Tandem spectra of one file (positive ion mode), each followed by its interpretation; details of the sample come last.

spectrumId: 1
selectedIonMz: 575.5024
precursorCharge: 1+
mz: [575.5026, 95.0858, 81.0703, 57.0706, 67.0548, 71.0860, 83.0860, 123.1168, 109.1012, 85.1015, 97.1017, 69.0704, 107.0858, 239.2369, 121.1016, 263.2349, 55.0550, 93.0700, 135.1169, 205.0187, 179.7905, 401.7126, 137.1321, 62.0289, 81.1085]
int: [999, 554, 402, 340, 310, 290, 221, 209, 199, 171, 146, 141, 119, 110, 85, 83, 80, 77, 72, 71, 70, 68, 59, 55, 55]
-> C37H67O4+; most likely C37H68O5 as [M+H-H2O]+. No structure assigned. Estimated probability 0.93. tR 7.3 min.
Peak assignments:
55.0550: C4H7+
57.0706: C4H9+
67.0548: C5H7+
69.0704: C5H9+
71.0860: C5H11+
81.0703: C6H9+
83.0860: C6H11+
85.1015: C6H13+
93.0700: C7H9+
95.0858: C7H11+
97.1017: C7H13+
107.0858: C8H11+
109.1012: C8H13+
121.1016: C9H13+
123.1168: C9H15+
135.1169: C10H15+
137.1321: C10H17+
239.2369: C16H31O+
575.5026: C37H67O4+ (precursor)

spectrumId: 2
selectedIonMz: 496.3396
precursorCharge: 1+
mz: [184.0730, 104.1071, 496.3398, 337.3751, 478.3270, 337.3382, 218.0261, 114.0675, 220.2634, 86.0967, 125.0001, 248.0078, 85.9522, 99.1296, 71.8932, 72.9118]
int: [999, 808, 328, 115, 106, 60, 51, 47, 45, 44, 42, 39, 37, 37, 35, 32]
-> Lipid: LPC 16:0 (C24H50NO7P, [M+H]+). Branching and the place of the chain on the backbone are not determined. tR 7.1 min.
Peak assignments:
86.0967: C5H12N+
104.1071: C5H14NO+
125.0001: C2H6O4P+
184.0730: C5H15NO4P+
478.3270: C24H49NO6P+ (loss of H2O)
496.3398: C24H51NO7P+ (precursor)

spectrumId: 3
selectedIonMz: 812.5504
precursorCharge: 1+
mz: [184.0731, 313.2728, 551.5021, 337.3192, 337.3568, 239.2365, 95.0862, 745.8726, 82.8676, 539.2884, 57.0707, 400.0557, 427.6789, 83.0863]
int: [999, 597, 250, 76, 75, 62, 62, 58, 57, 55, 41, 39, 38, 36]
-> sulfoquinovosyldiacylglycerol; SQDG 16:0_16:0; C41H78O12S; [M+NH4]+. tR 7.3 min.
Peak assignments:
57.0707: C4H9+
95.0862: C7H11+
239.2365: C16H31O+
313.2728: C19H37O3+
539.2884: C25H47O10S+
551.5021: C35H67O4+

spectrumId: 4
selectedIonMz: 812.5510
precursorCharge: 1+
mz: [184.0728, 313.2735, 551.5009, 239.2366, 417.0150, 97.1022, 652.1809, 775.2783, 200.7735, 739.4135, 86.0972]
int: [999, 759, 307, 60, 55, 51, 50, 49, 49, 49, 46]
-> Head-group and chain ions give sulfoquinovosyldiacylglycerol: SQDG 16:0_16:0, C41H78O12S, [M+NH4]+. tR 7.3 min.
Peak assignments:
239.2366: C16H31O+
313.2735: C19H37O3+
551.5009: C35H67O4+

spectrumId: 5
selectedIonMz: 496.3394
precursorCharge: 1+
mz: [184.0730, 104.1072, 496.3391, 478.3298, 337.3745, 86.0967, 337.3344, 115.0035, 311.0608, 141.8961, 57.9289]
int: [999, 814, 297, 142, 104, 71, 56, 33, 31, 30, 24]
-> Fragments are those of a lysophosphatidylcholine. Mass fits LPC 16:0, C24H50NO7P, as [M+H]+. tR 7.1 min.
Peak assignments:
86.0967: C5H12N+
104.1072: C5H14NO+
184.0730: C5H15NO4P+
478.3298: C24H49NO6P+ (loss of H2O)
496.3391: C24H51NO7P+ (precursor)

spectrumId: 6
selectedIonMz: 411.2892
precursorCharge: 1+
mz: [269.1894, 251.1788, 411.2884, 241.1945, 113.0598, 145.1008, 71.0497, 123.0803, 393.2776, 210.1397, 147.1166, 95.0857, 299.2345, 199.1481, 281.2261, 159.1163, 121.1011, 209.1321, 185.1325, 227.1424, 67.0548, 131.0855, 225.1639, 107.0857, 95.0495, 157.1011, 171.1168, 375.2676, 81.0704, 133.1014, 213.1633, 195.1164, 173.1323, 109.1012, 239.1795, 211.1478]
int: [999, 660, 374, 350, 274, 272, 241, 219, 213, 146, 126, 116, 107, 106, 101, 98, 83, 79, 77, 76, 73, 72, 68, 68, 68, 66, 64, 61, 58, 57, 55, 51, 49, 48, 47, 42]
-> The ion is C27H39O3+. Estimated probability 0.99. tR 7.2 min.
Peak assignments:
67.0548: C5H7+
71.0497: C4H7O+
81.0704: C6H9+
95.0495: C6H7O+
95.0857: C7H11+
107.0857: C8H11+
109.1012: C8H13+
113.0598: C6H9O2+
121.1011: C9H13+
123.0803: C8H11O+
131.0855: C10H11+
133.1014: C10H13+
145.1008: C11H13+
147.1166: C11H15+
157.1011: C12H13+
159.1163: C12H15+
171.1168: C13H15+
173.1323: C13H17+
185.1325: C14H17+
195.1164: C15H15+
199.1481: C15H19+
209.1321: C16H17+
210.1397: C16H18+•
211.1478: C16H19+
213.1633: C16H21+ (loss of C11H18O3)
225.1639: C17H21+ (loss of C10H18O3)
227.1424: C16H19O+ (loss of C11H20O2)
239.1795: C18H23+ (loss of C9H16O3)
241.1945: C18H25+ (loss of C9H14O3)
251.1788: C19H23+ (loss of C8H16O3)
269.1894: C19H25O+ (loss of C8H14O2)
281.2261: C21H29+ (loss of C6H10O3)
375.2676: C27H35O+ (loss of 2 H2O)
393.2776: C27H37O2+ (loss of H2O)
411.2884: C27H39O3+ (precursor)

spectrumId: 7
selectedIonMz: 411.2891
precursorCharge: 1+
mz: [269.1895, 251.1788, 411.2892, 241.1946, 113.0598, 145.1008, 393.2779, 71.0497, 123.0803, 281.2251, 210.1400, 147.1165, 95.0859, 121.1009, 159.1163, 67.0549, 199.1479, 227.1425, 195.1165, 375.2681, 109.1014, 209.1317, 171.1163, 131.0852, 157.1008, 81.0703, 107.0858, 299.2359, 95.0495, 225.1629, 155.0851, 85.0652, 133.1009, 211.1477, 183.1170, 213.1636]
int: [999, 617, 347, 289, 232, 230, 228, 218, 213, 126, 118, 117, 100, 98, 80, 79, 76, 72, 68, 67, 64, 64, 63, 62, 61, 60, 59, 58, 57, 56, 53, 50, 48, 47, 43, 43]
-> The ion is C27H39O3+. Estimated probability 0.99. tR 7.3 min.
Peak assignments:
67.0549: C5H7+
71.0497: C4H7O+
81.0703: C6H9+
85.0652: C5H9O+
95.0495: C6H7O+
95.0859: C7H11+
107.0858: C8H11+
109.1014: C8H13+
113.0598: C6H9O2+
121.1009: C9H13+
123.0803: C8H11O+
131.0852: C10H11+
133.1009: C10H13+
145.1008: C11H13+
147.1165: C11H15+
155.0851: C12H11+
157.1008: C12H13+
159.1163: C12H15+
171.1163: C13H15+
183.1170: C14H15+
195.1165: C15H15+
199.1479: C15H19+
209.1317: C16H17+
210.1400: C16H18+•
211.1477: C16H19+
213.1636: C16H21+ (loss of C11H18O3)
225.1629: C17H21+ (loss of C10H18O3)
227.1425: C16H19O+ (loss of C11H20O2)
241.1946: C18H25+ (loss of C9H14O3)
251.1788: C19H23+ (loss of C8H16O3)
269.1895: C19H25O+ (loss of C8H14O2)
281.2251: C21H29+ (loss of C6H10O3)
299.2359: C21H31O+ (loss of C6H8O2)
375.2681: C27H35O+ (loss of 2 H2O)
393.2779: C27H37O2+ (loss of H2O)
411.2892: C27H39O3+ (precursor)

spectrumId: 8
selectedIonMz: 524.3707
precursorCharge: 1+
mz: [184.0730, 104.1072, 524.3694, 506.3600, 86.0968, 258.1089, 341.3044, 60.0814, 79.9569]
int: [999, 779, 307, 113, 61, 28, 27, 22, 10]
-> [M+H]+ of LPC 18:0, C26H54NO7P (rule-based lipid annotation). The spectrum gives chain length, not branching or attachment site. tR 7.3 min.
Peak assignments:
86.0968: C5H12N+
104.1072: C5H14NO+
184.0730: C5H15NO4P+
506.3600: C26H53NO6P+ (loss of H2O)
524.3694: C26H55NO7P+ (precursor)

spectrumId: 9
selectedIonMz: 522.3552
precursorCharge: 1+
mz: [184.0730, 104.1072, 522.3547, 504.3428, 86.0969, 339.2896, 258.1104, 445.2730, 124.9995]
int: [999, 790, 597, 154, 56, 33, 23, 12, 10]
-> lysophosphatidylcholine; LPC 18:1; C26H52NO7P; [M+H]+. tR 7.3 min.
Peak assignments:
86.0969: C5H12N+
104.1072: C5H14NO+
184.0730: C5H15NO4P+
504.3428: C26H51NO6P+ (loss of H2O)
522.3547: C26H53NO7P+ (precursor)

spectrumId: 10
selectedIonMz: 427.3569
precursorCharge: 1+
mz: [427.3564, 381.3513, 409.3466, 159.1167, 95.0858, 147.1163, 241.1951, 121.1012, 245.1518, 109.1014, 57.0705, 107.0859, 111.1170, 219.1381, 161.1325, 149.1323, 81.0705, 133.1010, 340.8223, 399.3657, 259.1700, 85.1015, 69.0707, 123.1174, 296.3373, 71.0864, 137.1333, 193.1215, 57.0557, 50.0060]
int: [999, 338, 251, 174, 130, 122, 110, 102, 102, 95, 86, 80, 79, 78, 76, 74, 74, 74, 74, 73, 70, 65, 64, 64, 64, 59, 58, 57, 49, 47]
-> The ion is C29H47O2+. Estimated probability 0.96. tR 7.3 min.
Peak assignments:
57.0705: C4H9+
69.0707: C5H9+
71.0864: C5H11+
81.0705: C6H9+
85.1015: C6H13+
95.0858: C7H11+
107.0859: C8H11+
109.1014: C8H13+
111.1170: C8H15+
121.1012: C9H13+
123.1174: C9H15+
133.1010: C10H13+
137.1333: C10H17+
147.1163: C11H15+
149.1323: C11H17+
159.1167: C12H15+
161.1325: C12H17+
193.1215: C12H17O2+
219.1381: C14H19O2+
241.1951: C18H25+ (loss of C11H22O2)
259.1700: C17H23O2+ (loss of C12H24)
381.3513: C28H45+ (loss of CH2O2)
409.3466: C29H45O+ (loss of H2O)
427.3564: C29H47O2+ (precursor)

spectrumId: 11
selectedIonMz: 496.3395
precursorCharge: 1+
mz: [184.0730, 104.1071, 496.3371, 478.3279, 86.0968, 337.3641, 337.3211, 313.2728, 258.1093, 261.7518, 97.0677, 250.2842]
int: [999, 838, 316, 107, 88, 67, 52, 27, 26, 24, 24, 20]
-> Fragments are those of a lysophosphatidylcholine. Mass fits LPC 16:0, C24H50NO7P, as [M+H]+. tR 7.1 min.
Peak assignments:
86.0968: C5H12N+
104.1071: C5H14NO+
184.0730: C5H15NO4P+
478.3279: C24H49NO6P+ (loss of H2O)
496.3371: C24H51NO7P+ (precursor)

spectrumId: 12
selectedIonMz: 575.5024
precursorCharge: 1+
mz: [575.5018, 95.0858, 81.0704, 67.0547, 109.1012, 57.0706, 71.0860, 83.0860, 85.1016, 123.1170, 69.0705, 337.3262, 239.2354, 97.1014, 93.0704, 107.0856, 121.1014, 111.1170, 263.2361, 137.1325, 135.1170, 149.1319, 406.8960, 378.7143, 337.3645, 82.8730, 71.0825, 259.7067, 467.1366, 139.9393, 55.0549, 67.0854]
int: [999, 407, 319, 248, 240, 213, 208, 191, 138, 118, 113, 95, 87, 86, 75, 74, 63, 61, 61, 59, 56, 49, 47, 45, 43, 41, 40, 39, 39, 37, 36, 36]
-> C37H67O4+; most likely C37H68O5 as [M+H-H2O]+. No structure assigned. Estimated probability 0.91. tR 7.3 min.
Peak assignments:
55.0549: C4H7+
57.0706: C4H9+
67.0547: C5H7+
69.0705: C5H9+
71.0860: C5H11+
81.0704: C6H9+
83.0860: C6H11+
85.1016: C6H13+
93.0704: C7H9+
95.0858: C7H11+
97.1014: C7H13+
107.0856: C8H11+
109.1012: C8H13+
111.1170: C8H15+
121.1014: C9H13+
123.1170: C9H15+
135.1170: C10H15+
137.1325: C10H17+
149.1319: C11H17+
263.2361: C18H31O+
575.5018: C37H67O4+ (precursor)

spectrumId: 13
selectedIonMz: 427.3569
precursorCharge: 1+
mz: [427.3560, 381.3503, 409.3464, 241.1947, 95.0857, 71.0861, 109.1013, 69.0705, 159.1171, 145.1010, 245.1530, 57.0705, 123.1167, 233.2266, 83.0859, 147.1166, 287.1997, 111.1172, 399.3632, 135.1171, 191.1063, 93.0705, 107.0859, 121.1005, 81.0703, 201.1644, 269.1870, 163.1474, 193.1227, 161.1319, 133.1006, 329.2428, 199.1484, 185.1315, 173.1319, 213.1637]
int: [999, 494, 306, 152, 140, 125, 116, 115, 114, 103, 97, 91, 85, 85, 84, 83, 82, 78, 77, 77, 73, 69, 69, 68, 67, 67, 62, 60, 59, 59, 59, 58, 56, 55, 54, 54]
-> The ion is C29H47O2+. Estimated probability 0.99. tR 7.3 min.
Peak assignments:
57.0705: C4H9+
69.0705: C5H9+
71.0861: C5H11+
81.0703: C6H9+
83.0859: C6H11+
93.0705: C7H9+
95.0857: C7H11+
107.0859: C8H11+
109.1013: C8H13+
111.1172: C8H15+
121.1005: C9H13+
123.1167: C9H15+
133.1006: C10H13+
135.1171: C10H15+
145.1010: C11H13+
147.1166: C11H15+
159.1171: C12H15+
161.1319: C12H17+
163.1474: C12H19+
173.1319: C13H17+
185.1315: C14H17+
191.1063: C12H15O2+
193.1227: C12H17O2+
199.1484: C15H19+
201.1644: C15H21+
213.1637: C16H21+
233.2266: C17H29+ (loss of C12H18O2)
241.1947: C18H25+ (loss of C11H22O2)
245.1530: C16H21O2+ (loss of C13H26)
287.1997: C19H27O2+ (loss of C10H20)
381.3503: C28H45+ (loss of CH2O2)
399.3632: C28H47O+ (loss of CO)
409.3464: C29H45O+ (loss of H2O)
427.3560: C29H47O2+ (precursor)

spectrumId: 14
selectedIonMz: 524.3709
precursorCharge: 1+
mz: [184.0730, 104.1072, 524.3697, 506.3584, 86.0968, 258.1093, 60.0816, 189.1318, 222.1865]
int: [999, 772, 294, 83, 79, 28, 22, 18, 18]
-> lysophosphatidylcholine; LPC 18:0; C26H54NO7P; [M+H]+. tR 7.3 min.
Peak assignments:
86.0968: C5H12N+
104.1072: C5H14NO+
184.0730: C5H15NO4P+
506.3584: C26H53NO6P+ (loss of H2O)
524.3697: C26H55NO7P+ (precursor)

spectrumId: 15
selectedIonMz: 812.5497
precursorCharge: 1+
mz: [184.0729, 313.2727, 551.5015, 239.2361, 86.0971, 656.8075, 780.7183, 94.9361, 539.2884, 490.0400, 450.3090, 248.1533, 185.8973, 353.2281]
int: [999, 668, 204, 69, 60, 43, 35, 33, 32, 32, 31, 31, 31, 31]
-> Not annotated. tR 7.3 min.

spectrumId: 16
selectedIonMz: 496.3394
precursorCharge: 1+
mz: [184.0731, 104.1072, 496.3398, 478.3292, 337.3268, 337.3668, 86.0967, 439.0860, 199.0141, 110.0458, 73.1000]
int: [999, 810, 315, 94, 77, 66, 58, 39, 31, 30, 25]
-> Level 3: LPC 16:0 | C24H50NO7P | [M+H]+. tR 7.1 min.
Peak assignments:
86.0967: C5H12N+
104.1072: C5H14NO+
184.0731: C5H15NO4P+
478.3292: C24H49NO6P+ (loss of H2O)
496.3398: C24H51NO7P+ (precursor)

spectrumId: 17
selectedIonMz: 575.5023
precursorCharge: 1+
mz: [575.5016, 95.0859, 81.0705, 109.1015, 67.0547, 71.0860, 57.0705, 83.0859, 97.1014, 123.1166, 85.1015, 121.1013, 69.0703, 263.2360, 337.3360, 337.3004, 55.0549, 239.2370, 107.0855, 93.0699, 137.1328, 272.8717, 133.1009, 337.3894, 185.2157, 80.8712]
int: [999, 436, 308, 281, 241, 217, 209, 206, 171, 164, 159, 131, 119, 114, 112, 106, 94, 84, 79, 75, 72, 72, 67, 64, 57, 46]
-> C37H67O4+; most likely C37H68O5 as [M+H-H2O]+. No structure assigned. Estimated probability 0.92. tR 7.3 min.
Peak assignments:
55.0549: C4H7+
57.0705: C4H9+
67.0547: C5H7+
69.0703: C5H9+
71.0860: C5H11+
81.0705: C6H9+
83.0859: C6H11+
85.1015: C6H13+
93.0699: C7H9+
95.0859: C7H11+
97.1014: C7H13+
107.0855: C8H11+
109.1015: C8H13+
121.1013: C9H13+
123.1166: C9H15+
133.1009: C10H13+
137.1328: C10H17+
239.2370: C16H31O+
263.2360: C18H31O+
575.5016: C37H67O4+ (precursor)

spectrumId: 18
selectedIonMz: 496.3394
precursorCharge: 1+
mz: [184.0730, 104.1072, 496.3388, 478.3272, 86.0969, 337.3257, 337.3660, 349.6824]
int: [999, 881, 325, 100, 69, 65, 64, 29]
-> [M+H]+ of LPC 16:0, C24H50NO7P (rule-based lipid annotation). tR 7.1 min.
Peak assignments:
86.0969: C5H12N+
104.1072: C5H14NO+
184.0730: C5H15NO4P+
478.3272: C24H49NO6P+ (loss of H2O)
496.3388: C24H51NO7P+ (precursor)

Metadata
Source: Ruscus aculeatus
MS platform: Orbitrap Fusion
Setting: botanical garden, adult live plants
Material: stem
Study: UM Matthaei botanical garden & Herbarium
